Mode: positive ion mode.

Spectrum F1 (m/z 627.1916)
+++ [>40%]: [151.039 [C8H7O3+]; 319.081 [C16H15O7+]]
++ [10-40%]: [152.042; 301.072 [C16H13O6+]; 320.085]
+ [<10%]: [85.029; 129.055; 137.024; 139.038; 193.049 [C10H9O4+]; 195.029 [C9H7O5+]; 217.049; 302.075; 321.087; 343.083; 624.034]
Annotation?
Likely formula C28H34O16 ([M+H]+, ion C28H35O16+). Class: Flavonoids. Confidence 0.98. Eluted at 3.5 min.

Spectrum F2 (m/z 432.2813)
+++ [>40%]: [89.060 [C4H9O2+]; 133.086 [C6H13O3+]]
++ [10-40%]: [177.114 [C11H15NO+•]; 287.057; 415.256 [C18H39O10+]]
+ [<10%]: [134.083; 137.021; 147.049; 159.114; 288.056; 371.228 [C16H35O9+]]
Best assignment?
Ion formula C18H42NO10+; adduct and structure open. Class: Organooxygen compounds. Confidence 1.00. Eluted at 3.5 min.

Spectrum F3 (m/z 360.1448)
+++ [>40%]: [191.071 [C11H11O3+]; 208.097 [C11H14NO3+]]
++ [10-40%]: [123.044 [C7H7O2+]; 147.044 [C9H7O2+]; 163.076 [C10H11O2+]; 190.087 [C11H12NO2+]; 192.073]
+ [<10%]: [137.061; 145.067; 149.061; 165.054 [C9H9O3+]; 173.061; 179.070 [C10H11O3+]; 203.068; 209.100; 325.108 [C19H17O5+]; 360.146 [C19H22NO6+ precursor]]
What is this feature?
Likely formula C19H21NO6 ([M+H]+, ion C19H22NO6+). Class: Flavonoids. Confidence 0.97. Eluted at 3.3 min.
Possible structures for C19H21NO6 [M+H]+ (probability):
Oc1ccc(C2Oc3cc(O)c(C4CCCN4)c(O)c3CC2O)cc1O (in silico), p=0.12
Oc1ccc(C2Oc3c(c(O)cc(O)c3C3CCCN3)CC2O)cc1O (in silico), p=0.03
not listed, p=0.85

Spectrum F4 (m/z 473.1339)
+++ [>40%]: [156.077 [C6H10N3O2+]; 254.103 [C12H16NO5+]; 353.092 [C14H17N4O5S+]; 473.134 [C18H25N4O9S+ precursor]]
++ [10-40%]: [108.045 [C6H6NO+]; 134.061 [C8H8NO+]; 156.011 [C6H6NO2S+]; 218.024; 255.107; 270.098 [C12H16NO6+]; 311.081 [C12H15N4O4S+]; 318.065 [C12H16NO7S+]; 354.098]
+ [<10%]: [92.050 [C6H6N+]; 106.066 [C7H8N+]; 121.053; 122.061; 135.067; 145.048; 155.068; 157.082; 245.103; 252.087 [C12H14NO5+]; 287.110; 312.085; 319.069; 355.092 [C10H19N4O8S+]; 383.103 [C15H19N4O6S+]]
Best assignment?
Likely formula C18H24N4O9S ([M+H]+, ion C18H25N4O9S+). Class: Benzene and substituted derivatives. Confidence 1.00. Eluted at 3.7 min.
Possible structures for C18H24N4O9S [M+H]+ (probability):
COc1cc(NS(=O)(=O)c2ccc(NC3OC(CO)C(O)C(O)C3O)cc2)nc(OC)n1 (in silico), p=0.18
not listed, p=0.82

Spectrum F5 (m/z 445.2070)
+++ [>40%]: [135.080 [C9H11O+]; 187.112 [C13H15O+]; 199.113 [C14H15O+]; 215.108; 217.122 [C14H17O2+]; 247.133 [C15H19O3+]; 265.144 [C15H21O4+]]
++ [10-40%]: [119.086 [C9H11+]; 149.096 [C10H13O+]; 159.081 [C11H11O+]; 159.117 [C12H15+]; 161.096 [C11H13O+]; 173.096 [C12H13O+]; 173.133 [C13H17+]; 175.075 [C11H11O2+]; 189.092; 193.088; 200.116; 201.127 [C14H17O+]; 203.107; 207.102; 211.112 [C15H15O+]; 229.123 [C15H17O2+]; 233.117; 245.118; 248.137; 263.130; 266.147]
Annotation?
[M+H]+ of C21H32O10; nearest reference C1(CO)OC(OC2CC3(C)COC(C)(C2)C3(O)C=CC(C)=CC(=O)O)C(O)C(O)C1O, or a close isomer. Class: Lipids and lipid-like molecules / Prenol lipids. Eluted at 3.7 min.

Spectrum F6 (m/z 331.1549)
+++ [>40%]: [137.060 [C8H9O2+]; 151.076 [C9H11O2+]]
++ [10-40%]: [119.050 [C8H7O+]; 129.070 [C10H9+]; 149.060 [C9H9O2+]; 157.064 [C11H9O+]; 161.062; 163.075 [C10H11O2+]; 167.085; 174.069; 189.092 [C12H13O2+]; 193.067; 193.102; 195.079; 221.060; 221.095; 223.076; 224.084; 225.092 [C15H13O2+]; 227.107 [C15H15O2+]; 240.077; 253.087 [C16H13O3+]; 253.123 [C17H17O2+]; 255.102 [C16H15O3+]; 267.102 [C17H15O3+]; 269.083; 272.108; 285.114]
What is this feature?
Ion formula C19H23O5+; adduct and structure open. Confidence 1.00. Eluted at 3.8 min.

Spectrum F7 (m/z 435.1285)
+++ [>40%]: [255.066 [C15H11O4+]]
++ [10-40%]: [256.068; 273.076 [C15H13O5+]]
+ [<10%]: [121.101; 135.119; 191.033 [C10H7O4+]; 227.070; 245.081; 274.081]
What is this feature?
Likely formula C21H22O10 ([M+H]+, ion C21H23O10+). Confidence 0.92. Eluted at 3.8 min.
Possible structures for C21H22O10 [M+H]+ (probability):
O=C1c2c(O)cccc2C(OC2OC(CO)C(O)C(O)C2O)c2cc(CO)cc(O)c21, p=0.43
not listed, p=0.57

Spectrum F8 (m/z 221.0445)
+++ [>40%]: [137.023 [C7H5O3+]; 178.025 [C9H6O4+•]; 193.049 [C10H9O4+]]
++ [10-40%]: [174.067]
+ [<10%]: [91.055 [C7H7+]; 115.054 [C9H7+]; 129.070; 131.088; 138.028; 141.070; 147.041; 158.072; 161.029; 169.071; 173.059; 179.032; 189.091; 194.048; 221.047 [C11H9O5+ precursor]]
Annotation?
Ion formula C11H9O5+; adduct and structure open. Confidence 0.96. Eluted at 3.3 min.

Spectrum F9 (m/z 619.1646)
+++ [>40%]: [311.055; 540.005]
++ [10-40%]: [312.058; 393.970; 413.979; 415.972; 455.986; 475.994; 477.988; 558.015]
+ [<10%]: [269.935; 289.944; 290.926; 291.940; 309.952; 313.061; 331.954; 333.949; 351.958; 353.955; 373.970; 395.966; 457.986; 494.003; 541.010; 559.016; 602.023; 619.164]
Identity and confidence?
Unassigned. Eluted at 3.3 min.

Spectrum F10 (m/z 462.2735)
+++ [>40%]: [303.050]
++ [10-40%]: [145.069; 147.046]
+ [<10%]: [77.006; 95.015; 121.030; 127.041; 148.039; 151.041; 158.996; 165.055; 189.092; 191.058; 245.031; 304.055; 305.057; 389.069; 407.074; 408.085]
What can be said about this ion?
No annotation. Eluted at 3.8 min.

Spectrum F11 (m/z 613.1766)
+++ [>40%]: [137.023 [C7H5O3+]; 305.066 [C15H13O7+]]
++ [10-40%]: [287.055 [C15H11O6+]; 306.069]
+ [<10%]: [85.029; 129.054; 138.027; 139.037; 179.034 [C9H7O4+]; 195.029; 203.034; 288.059; 307.072; 329.065 [C17H13O7+]]
What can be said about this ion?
Ion formula C27H33O16+; adduct and structure open. Confidence 1.00. Eluted at 3.1 min.

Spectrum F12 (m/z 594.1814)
+++ [>40%]: [286.071 [C15H12NO5+]; 287.058]
++ [10-40%]: [121.029 [C7H5O2+]; 289.071 [C15H13O6+]]
+ [<10%]: [271.060; 288.060; 594.185 [C27H32NO14+ precursor]]
What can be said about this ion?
Ion formula C27H32NO14+; adduct and structure open. Class: Flavonoids. Confidence 0.94. Eluted at 3.4 min.

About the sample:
Source given for the study: food metagenome
Mass spectrometer: maXis
Study design: Untargeted LC-MS/MS foodomics survey of many different foods (plants, meats, fish, teas, nuts) extracted with ethanol. Each sample is a different food item, so the design is a catalogue of food types rather than an intervention.
Setting: food
Material: orchard view cherry
Food type: Cherries_sweet_raw_Queen_Anne_Bing
Method: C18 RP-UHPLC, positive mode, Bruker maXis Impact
Extract: ethanol
Data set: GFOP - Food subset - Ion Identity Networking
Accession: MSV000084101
